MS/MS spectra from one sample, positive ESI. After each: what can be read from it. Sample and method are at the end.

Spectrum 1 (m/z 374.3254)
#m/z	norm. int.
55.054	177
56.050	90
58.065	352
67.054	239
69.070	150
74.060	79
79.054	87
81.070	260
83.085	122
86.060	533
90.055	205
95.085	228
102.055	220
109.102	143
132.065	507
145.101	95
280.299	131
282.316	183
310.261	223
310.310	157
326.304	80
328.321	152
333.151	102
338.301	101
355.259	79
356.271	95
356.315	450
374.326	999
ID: Ion C21H44NO4+, likely [M+H]+ of C21H43NO4; structure open. Likely class: Carboxylic acids and derivatives. (p = 0.92). RT 436 s.

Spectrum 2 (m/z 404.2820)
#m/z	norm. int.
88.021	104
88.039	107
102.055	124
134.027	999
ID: Formula only (level 4): C21H41NO4S, [M+H]+. RT 443 s.

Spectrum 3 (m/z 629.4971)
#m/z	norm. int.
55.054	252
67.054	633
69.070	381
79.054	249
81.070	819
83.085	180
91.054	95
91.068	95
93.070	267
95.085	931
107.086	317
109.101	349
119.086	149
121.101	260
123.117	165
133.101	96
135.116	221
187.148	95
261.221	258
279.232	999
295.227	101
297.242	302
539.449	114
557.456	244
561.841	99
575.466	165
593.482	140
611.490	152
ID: The ion is C36H69O8+. Likely class: Fatty Acyls. (p = 0.92). RT 464 s.

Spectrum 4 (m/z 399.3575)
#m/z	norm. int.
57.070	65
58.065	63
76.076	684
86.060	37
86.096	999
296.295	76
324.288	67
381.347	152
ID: Ion C23H47N2O3+, likely [M+H]+ of C23H46N2O3; structure open. Likely class: Carboxylic acids and derivatives. (p = 0.93). RT 487 s.

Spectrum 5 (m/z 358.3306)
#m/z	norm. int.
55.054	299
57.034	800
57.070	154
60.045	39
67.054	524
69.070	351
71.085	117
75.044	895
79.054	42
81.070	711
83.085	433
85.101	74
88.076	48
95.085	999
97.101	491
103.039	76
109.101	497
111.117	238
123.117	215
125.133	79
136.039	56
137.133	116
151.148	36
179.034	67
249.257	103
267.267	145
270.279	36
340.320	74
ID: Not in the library, but it fragments like MG 18:0 offset by -0.9840 = +HN -O. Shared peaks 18, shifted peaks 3. Formula C21H43NO3, [M+H]+. The formula is firmer than the structure. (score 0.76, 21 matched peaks). RT 489 s.

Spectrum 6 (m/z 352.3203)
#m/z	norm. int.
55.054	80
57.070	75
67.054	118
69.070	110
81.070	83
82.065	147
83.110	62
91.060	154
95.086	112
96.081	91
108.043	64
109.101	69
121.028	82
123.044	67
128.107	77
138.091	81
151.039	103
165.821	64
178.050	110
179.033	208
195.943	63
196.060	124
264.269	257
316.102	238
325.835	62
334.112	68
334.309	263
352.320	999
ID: The ion is C22H42NO2+. (p = 0.94). RT 511 s.

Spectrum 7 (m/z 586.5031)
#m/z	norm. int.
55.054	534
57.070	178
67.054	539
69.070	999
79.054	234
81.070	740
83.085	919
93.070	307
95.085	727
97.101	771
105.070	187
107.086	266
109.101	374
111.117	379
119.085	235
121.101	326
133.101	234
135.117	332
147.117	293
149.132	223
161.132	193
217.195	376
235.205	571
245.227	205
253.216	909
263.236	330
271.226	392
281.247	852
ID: Ion formula probably C34H68NO6+. (p = 0.68). RT 514 s.

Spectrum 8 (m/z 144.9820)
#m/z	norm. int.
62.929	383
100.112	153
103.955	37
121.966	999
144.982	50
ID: Unassigned. RT 525 s.

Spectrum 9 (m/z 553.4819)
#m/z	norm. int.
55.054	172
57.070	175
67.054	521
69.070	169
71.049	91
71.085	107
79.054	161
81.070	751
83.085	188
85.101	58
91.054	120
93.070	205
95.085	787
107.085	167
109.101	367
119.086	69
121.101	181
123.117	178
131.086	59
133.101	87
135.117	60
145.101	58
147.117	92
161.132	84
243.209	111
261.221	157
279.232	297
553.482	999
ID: The ion is C34H65O5+. (p = 0.95). RT 557 s.

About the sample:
Organism: Mus musculus
MS platform: Q Exactive
Sample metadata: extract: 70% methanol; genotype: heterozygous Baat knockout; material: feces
Data set: BAAT knockout mouse metabolome
Tags: Mouse, bile acid, BAAT
